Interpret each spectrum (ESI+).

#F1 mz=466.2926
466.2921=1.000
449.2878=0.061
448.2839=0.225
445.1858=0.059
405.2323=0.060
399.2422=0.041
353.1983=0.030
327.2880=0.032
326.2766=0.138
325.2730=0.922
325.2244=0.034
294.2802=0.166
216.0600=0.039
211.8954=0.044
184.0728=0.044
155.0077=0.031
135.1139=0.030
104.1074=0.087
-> lysophosphatidylethanolamine; LPE 17:1; C22H44NO7P; [M+H]+. Eluted at 440 s.
Peaks: 466.2921 C22H45NO7P+ (precursor); 448.2839 C22H43NO6P+ loss of H2O; 325.2730 C20H37O3+ loss of C2H8NO4P; 294.2802 C19H36NO+ loss of C3H9O6P

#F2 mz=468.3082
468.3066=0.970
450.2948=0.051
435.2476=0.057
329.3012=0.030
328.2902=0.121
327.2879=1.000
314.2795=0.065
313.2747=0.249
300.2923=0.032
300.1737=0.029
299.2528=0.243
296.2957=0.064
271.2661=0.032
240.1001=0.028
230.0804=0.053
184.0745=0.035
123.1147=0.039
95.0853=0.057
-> Level 3: LPE 17:0 | C22H46NO7P | [M+H]+. Eluted at 458 s.
Peaks: 468.3066 C22H47NO7P+ (precursor); 450.2948 C22H45NO6P+ loss of H2O; 327.2879 C20H39O3+ loss of C2H8NO4P; 313.2747 C19H37O3+ loss of C3H10NO4P; 296.2957 C19H38NO+ loss of C3H9O6P; 95.0853 C7H11+

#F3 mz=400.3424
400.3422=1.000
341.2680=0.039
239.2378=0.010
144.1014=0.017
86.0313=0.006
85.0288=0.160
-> Fragments are those of a acylcarnitine. Mass fits CAR 16:0, C23H45NO4, as [M+H]+. Eluted at 472 s.
Peaks: 400.3422 C23H46NO4+ (precursor); 341.2680 C20H37O4+ loss of C3H9N; 239.2378 C16H31O+ loss of C7H15NO3; 144.1014 C7H14NO2+; 85.0288 C4H5O2+

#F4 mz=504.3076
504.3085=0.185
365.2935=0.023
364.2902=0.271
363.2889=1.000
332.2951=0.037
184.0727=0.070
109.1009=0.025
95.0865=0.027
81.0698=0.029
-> Composition C25H47NO7P+; not identified further. Likely class: Glycerophospholipids. (p = 1.00). Eluted at 445 s.
Peaks: 363.2889 C23H39O3+ loss of C2H8NO4P; 184.0727 C5H15NO4P+

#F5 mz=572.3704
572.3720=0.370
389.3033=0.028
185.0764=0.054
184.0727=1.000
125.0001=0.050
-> Composition C30H55NO7P+; not identified further. Likely class: Glycerophospholipids. (p = 0.99). Eluted at 471 s.
Peaks: 572.3720 C30H55NO7P+ (precursor); 184.0727 C5H15NO4P+; 125.0001 C2H6O4P+

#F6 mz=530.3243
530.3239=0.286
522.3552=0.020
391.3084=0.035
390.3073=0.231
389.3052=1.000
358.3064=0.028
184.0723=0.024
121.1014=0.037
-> Level 3: LPE 22:4 | C27H48NO7P | [M+H]+. Double-bond position and branching are not determined. Eluted at 468 s.
Peaks: 530.3239 C27H49NO7P+ (precursor); 389.3052 C25H41O3+ loss of C2H8NO4P

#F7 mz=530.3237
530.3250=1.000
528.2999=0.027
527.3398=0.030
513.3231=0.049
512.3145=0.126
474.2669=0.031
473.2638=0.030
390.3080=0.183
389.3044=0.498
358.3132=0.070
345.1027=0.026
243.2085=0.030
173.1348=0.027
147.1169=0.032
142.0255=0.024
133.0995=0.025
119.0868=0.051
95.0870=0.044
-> [M+H]+ of LPE 22:4, C27H48NO7P (rule-based lipid annotation). Double-bond position and branching are not determined. Eluted at 473 s.
Peaks: 530.3250 C27H49NO7P+ (precursor); 512.3145 C27H47NO6P+ loss of H2O; 473.2638 C24H42O7P+ loss of C3H7N; 389.3044 C25H41O3+ loss of C2H8NO4P; 243.2085 C18H27+; 147.1169 C11H15+; 142.0255 C2H9NO4P+; 133.0995 C10H13+

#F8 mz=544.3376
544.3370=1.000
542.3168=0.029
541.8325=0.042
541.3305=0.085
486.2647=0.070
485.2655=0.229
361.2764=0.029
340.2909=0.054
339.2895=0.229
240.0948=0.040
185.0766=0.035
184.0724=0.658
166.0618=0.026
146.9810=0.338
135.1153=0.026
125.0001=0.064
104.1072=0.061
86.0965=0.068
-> Composition C26H52NNaO7P+; not identified further. Likely class: Glycerophospholipids. (p = 0.95). Eluted at 461 s.
Peaks: 544.3370 C26H52NNaO7P+ (precursor); 485.2655 C23H43NaO7P+ loss of C3H9N; 339.2895 C21H39O3+; 146.9810 C2H5NaO4P+; 104.1072 C5H14NO+; 86.0965 C5H12N+

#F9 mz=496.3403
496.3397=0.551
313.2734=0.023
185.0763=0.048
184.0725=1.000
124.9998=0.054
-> Composition C24H51NO7P+; not identified further. Likely class: Glycerophospholipids. (p = 0.99). Eluted at 442 s.
Peaks: 496.3397 C24H51NO7P+ (precursor); 184.0725 C5H15NO4P+; 124.9998 C2H6O4P+

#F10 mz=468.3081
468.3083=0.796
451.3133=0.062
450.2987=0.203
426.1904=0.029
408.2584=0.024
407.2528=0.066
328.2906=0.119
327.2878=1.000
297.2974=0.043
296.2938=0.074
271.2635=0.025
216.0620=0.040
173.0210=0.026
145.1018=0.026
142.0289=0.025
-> LPE 17:0, C22H46NO7P, [M+H]+; lysophosphatidylethanolamine by its class-specific fragments. Branching and the place of the chain on the backbone are not determined. Eluted at 471 s.
Peaks: 468.3083 C22H47NO7P+ (precursor); 450.2987 C22H45NO6P+ loss of H2O; 407.2528 C20H40O6P+ loss of C2H7NO; 327.2878 C20H39O3+ loss of C2H8NO4P; 296.2938 C19H38NO+ loss of C3H9O6P; 216.0620 C5H15NO6P+

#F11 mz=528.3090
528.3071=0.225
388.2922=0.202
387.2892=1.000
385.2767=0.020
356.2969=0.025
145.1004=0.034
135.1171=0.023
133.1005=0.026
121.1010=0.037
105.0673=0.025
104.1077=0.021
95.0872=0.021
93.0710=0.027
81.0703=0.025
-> [M+H]+ of LPE 22:5, C27H46NO7P (rule-based lipid annotation). Double-bond position and branching are not determined. Eluted at 441 s.
Peaks: 528.3071 C27H47NO7P+ (precursor); 387.2892 C25H39O3+ loss of C2H8NO4P

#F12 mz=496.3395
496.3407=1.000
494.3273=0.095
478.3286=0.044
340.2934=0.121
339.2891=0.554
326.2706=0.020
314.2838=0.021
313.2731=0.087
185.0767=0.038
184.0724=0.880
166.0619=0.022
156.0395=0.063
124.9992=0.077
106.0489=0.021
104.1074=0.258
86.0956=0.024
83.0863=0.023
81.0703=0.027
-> Lipid: LPC 16:0 (C24H50NO7P, [M+H]+). Eluted at 462 s.
Peaks: 496.3407 C24H51NO7P+ (precursor); 478.3286 C24H49NO6P+ loss of H2O; 339.2891 C21H39O3+ loss of C3H12NO4P; 313.2731 C19H37O3+ loss of C5H14NO4P; 184.0724 C5H15NO4P+; 124.9992 C2H6O4P+; 104.1074 C5H14NO+

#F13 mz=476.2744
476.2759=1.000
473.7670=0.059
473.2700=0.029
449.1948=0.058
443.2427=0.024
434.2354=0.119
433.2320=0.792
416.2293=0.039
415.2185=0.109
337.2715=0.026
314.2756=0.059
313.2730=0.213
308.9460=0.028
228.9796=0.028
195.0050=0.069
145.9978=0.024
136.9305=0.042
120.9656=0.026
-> Tentative: LPE 16:0 (C21H44NO7P, [M+Na]+). Branching and the place of the chain on the backbone are not determined. Belongs to lysophosphatidylethanolamine. Eluted at 451 s.
Peaks: 476.2759 C21H44NNaO7P+ (precursor); 433.2320 C19H39NaO7P+ loss of C2H5N; 415.2185 C19H37NaO6P+ loss of C2H7NO; 313.2730 C19H37O3+ loss of C2H7NNaO4P; 145.9978 C2H6NNaO3P+

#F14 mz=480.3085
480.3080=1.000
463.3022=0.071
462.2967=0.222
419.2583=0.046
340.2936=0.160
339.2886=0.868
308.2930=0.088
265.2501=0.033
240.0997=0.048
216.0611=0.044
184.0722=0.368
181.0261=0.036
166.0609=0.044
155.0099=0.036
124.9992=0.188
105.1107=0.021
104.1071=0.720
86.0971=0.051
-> Composition C23H47NO7P+; not identified further. Likely class: Glycerophospholipids. (p = 1.00). Eluted at 468 s.
Peaks: 480.3080 C23H47NO7P+ (precursor); 462.2967 C23H45NO6P+ loss of H2O; 339.2886 C21H39O3+ loss of C2H8NO4P; 308.2930 C20H38NO+ loss of C3H9O6P; 216.0611 C5H15NO6P+; 184.0722 C5H15NO4P+; 181.0261 C5H10O5P+; 166.0609 C5H13NO3P+; 155.0099 C3H8O5P+; 124.9992 C2H6O4P+; 104.1071 C5H14NO+; 86.0971 C5H12N+

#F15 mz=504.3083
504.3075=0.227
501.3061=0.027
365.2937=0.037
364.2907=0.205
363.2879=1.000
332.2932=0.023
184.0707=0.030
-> Lipid: LPE 20:3 (C25H46NO7P, [M+H]+). Double-bond position and branching are not determined. Eluted at 446 s.
Peaks: 504.3075 C25H47NO7P+ (precursor); 363.2879 C23H39O3+ loss of C2H8NO4P

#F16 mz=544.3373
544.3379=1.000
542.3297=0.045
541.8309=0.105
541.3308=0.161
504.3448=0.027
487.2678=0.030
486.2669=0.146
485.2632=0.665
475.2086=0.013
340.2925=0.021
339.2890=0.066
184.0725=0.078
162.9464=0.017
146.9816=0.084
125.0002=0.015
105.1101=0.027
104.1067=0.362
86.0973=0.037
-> Tentative: LPC 18:1 (C26H52NO7P, [M+Na]+). Double-bond position and branching are not determined. (lysophosphatidylcholine). Eluted at 468 s.
Peaks: 544.3379 C26H52NNaO7P+ (precursor); 485.2632 C23H43NaO7P+ loss of C3H9N; 146.9816 C2H5NaO4P+; 104.1067 C5H14NO+; 86.0973 C5H12N+

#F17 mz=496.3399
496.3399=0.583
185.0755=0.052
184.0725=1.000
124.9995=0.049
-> Composition C24H51NO7P+; not identified further. Likely class: Glycerophospholipids. (p = 0.99). Eluted at 444 s.
Peaks: 496.3399 C24H51NO7P+ (precursor); 184.0725 C5H15NO4P+; 124.9995 C2H6O4P+

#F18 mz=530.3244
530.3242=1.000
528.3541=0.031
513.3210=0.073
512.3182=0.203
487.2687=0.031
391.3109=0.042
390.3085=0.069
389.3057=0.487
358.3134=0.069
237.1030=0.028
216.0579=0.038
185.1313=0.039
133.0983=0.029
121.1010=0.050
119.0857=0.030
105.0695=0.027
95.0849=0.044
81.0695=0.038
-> LPE 22:4, C27H48NO7P, [M+H]+; lysophosphatidylethanolamine by its class-specific fragments. Eluted at 475 s.
Peaks: 530.3242 C27H49NO7P+ (precursor); 389.3057 C25H41O3+ loss of C2H8NO4P; 185.1313 C14H17+; 121.1010 C9H13+; 119.0857 C9H11+; 105.0695 C8H9+; 95.0849 C7H11+; 81.0695 C6H9+

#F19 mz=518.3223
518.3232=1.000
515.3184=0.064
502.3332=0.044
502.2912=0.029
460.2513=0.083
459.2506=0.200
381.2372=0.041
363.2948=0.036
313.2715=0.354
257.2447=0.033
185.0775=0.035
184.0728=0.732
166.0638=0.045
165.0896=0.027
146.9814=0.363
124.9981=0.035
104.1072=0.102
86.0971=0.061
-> Composition C24H50NNaO7P+; not identified further. Likely class: Glycerophospholipids. (p = 1.00). Eluted at 446 s.
Peaks: 518.3232 C24H50NNaO7P+ (precursor); 459.2506 C21H41NaO7P+ loss of C3H9N; 313.2715 C19H37O3+; 257.2447 C16H33O2+; 146.9814 C2H5NaO4P+; 104.1072 C5H14NO+; 86.0971 C5H12N+

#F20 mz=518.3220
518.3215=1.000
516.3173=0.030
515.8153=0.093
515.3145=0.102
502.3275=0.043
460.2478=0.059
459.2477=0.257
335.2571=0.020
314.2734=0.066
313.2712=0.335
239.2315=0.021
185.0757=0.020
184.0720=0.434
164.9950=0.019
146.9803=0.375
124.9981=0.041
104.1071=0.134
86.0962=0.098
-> Composition C24H50NNaO7P+; not identified further. Likely class: Glycerophospholipids. (p = 1.00). Eluted at 445 s.
Peaks: 459.2477 C21H41NaO7P+ loss of C3H9N; 313.2712 C19H37O3+; 146.9803 C2H5NaO4P+; 104.1071 C5H14NO+; 86.0962 C5H12N+

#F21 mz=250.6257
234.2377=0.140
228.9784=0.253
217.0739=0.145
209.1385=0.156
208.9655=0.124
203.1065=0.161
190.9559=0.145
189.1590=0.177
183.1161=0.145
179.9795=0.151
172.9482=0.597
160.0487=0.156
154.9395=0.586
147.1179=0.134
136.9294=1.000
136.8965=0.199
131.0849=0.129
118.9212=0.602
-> Unassigned. Eluted at 447 s.

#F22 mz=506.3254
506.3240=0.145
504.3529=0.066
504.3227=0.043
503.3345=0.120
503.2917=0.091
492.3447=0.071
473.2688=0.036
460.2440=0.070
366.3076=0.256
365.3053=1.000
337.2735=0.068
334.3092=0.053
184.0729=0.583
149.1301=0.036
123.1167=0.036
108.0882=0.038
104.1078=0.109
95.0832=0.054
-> Composition C25H49NO7P+; not identified further. Likely class: Glycerophospholipids. (p = 0.99). Eluted at 472 s.
Peaks: 506.3240 C25H49NO7P+ (precursor); 365.3053 C23H41O3+ loss of C2H8NO4P; 337.2735 C21H37O3+ loss of C4H12NO4P; 334.3092 C22H40NO+ loss of C3H9O6P; 184.0729 C5H15NO4P+; 104.1078 C5H14NO+

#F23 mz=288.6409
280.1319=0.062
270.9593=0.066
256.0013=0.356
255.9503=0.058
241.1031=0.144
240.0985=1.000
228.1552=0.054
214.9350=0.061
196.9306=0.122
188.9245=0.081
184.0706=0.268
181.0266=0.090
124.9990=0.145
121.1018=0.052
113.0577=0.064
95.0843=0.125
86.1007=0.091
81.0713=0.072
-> No annotation. Eluted at 459 s.

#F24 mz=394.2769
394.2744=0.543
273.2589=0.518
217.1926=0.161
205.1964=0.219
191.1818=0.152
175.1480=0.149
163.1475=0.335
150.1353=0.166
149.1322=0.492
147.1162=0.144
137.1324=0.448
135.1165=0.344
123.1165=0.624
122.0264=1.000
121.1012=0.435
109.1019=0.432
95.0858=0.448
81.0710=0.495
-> Ion C23H40NO2S+, likely [M+H]+ of C23H39NO2S; structure open. Likely class: Prenol lipids. (p = 0.98). Eluted at 457 s.
Peaks: 394.2744 C23H40NO2S+ (precursor); 217.1926 C16H25+ loss of C7H15NO2S; 175.1480 C13H19+; 163.1475 C12H19+; 149.1322 C11H17+; 147.1162 C11H15+; 137.1324 C10H17+; 135.1165 C10H15+; 123.1165 C9H15+; 122.0264 C3H8NO2S+; 121.1012 C9H13+; 109.1019 C8H13+; 95.0858 C7H11+; 81.0710 C6H9+
Chance of each structure for C23H39NO2S [M+H]+: S-geranylgeranyl-cysteine, CC(C)=CCCC(C)=CCCC(C)=CCCC(C)=CCSCC(N)C(=O)O, p=45%; CC(C)=CCCC(C)=CCC(C=C(C)CCC=C(C)C)SCC(N)C(=O)O, p=6%; CC(C)=CCCC(C)=CCCC(C)=CCCC(C)=CCNC(CS)C(=O)O, p=6%; not listed, p=43%

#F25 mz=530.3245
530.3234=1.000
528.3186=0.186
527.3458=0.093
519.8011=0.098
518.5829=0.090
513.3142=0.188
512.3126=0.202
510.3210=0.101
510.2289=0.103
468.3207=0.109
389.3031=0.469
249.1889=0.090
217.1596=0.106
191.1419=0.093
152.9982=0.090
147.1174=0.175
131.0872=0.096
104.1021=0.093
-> Fragments are those of a lysophosphatidylethanolamine. Mass fits LPE 22:4, C27H48NO7P, as [M+H]+. Double-bond position and branching are not determined. Eluted at 477 s.
Peaks: 530.3234 C27H49NO7P+ (precursor); 512.3126 C27H47NO6P+ loss of H2O; 468.3207 C26H47NO4P+ loss of CH2O3; 389.3031 C25H41O3+ loss of C2H8NO4P; 217.1596 C15H21O+; 191.1419 C13H19O+; 147.1174 C11H15+

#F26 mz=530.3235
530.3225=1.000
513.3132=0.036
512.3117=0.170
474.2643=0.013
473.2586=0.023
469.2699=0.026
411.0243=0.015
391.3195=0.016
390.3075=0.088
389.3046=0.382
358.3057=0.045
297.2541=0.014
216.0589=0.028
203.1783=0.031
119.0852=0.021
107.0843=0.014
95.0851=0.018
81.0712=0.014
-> LPE 22:4, C27H48NO7P, [M+H]+; lysophosphatidylethanolamine by its class-specific fragments. Double-bond position and branching are not determined. Eluted at 474 s.
Peaks: 530.3225 C27H49NO7P+ (precursor); 512.3117 C27H47NO6P+ loss of H2O; 469.2699 C25H42O6P+ loss of C2H7NO; 391.3195 C25H43O3+ loss of C2H6NO4P; 389.3046 C25H41O3+ loss of C2H8NO4P; 203.1783 C15H23+; 119.0852 C9H11+; 95.0851 C7H11+

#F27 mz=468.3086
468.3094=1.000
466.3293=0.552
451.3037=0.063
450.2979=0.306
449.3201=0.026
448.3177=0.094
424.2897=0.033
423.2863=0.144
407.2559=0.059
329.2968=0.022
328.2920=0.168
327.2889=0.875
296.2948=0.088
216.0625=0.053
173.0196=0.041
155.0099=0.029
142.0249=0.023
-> lysophosphatidylethanolamine; LPE 17:0; C22H46NO7P; [M+H]+. Eluted at 476 s.
Peaks: 468.3094 C22H47NO7P+ (precursor); 450.2979 C22H45NO6P+ loss of H2O; 423.2863 C21H44O6P+ loss of CH3NO; 407.2559 C20H40O6P+ loss of C2H7NO; 327.2889 C20H39O3+ loss of C2H8NO4P; 296.2948 C19H38NO+ loss of C3H9O6P; 216.0625 C5H15NO6P+; 173.0196 C3H10O6P+

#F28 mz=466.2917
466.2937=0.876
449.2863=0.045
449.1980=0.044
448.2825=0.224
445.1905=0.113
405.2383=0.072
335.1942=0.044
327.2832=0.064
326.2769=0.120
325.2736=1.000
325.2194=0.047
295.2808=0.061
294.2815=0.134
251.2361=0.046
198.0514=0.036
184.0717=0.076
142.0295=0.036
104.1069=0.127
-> Composition C22H45NO7P+; not identified further. Likely class: Glycerophospholipids. (p = 1.00). Eluted at 441 s.
Peaks: 466.2937 C22H45NO7P+ (precursor); 448.2825 C22H43NO6P+ loss of H2O; 405.2383 C20H38O6P+ loss of C2H7NO; 325.2736 C20H37O3+ loss of C2H8NO4P; 251.2361 C17H31O+; 184.0717 C5H15NO4P+; 104.1069 C5H14NO+

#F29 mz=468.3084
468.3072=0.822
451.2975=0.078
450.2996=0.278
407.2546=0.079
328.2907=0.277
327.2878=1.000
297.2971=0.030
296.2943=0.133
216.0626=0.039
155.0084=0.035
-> Level 3: LPE 17:0 | C22H46NO7P | [M+H]+. Eluted at 469 s.
Peaks: 468.3072 C22H47NO7P+ (precursor); 450.2996 C22H45NO6P+ loss of H2O; 407.2546 C20H40O6P+ loss of C2H7NO; 327.2878 C20H39O3+ loss of C2H8NO4P; 296.2943 C19H38NO+ loss of C3H9O6P

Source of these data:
Organism: Mus musculus
Mass spectrometer: maXis
Preparation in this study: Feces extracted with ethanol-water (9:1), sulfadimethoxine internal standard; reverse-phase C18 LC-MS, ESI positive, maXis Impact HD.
Health: NASH, obesity
Material: feces
Genotype: wild type
Method: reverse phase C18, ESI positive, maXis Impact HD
Time: 6 months
Treatment: high-fat diet
Strain: C57Bl/6
Antibiotics: none
Extract: ethanol-water (9:1)
Study: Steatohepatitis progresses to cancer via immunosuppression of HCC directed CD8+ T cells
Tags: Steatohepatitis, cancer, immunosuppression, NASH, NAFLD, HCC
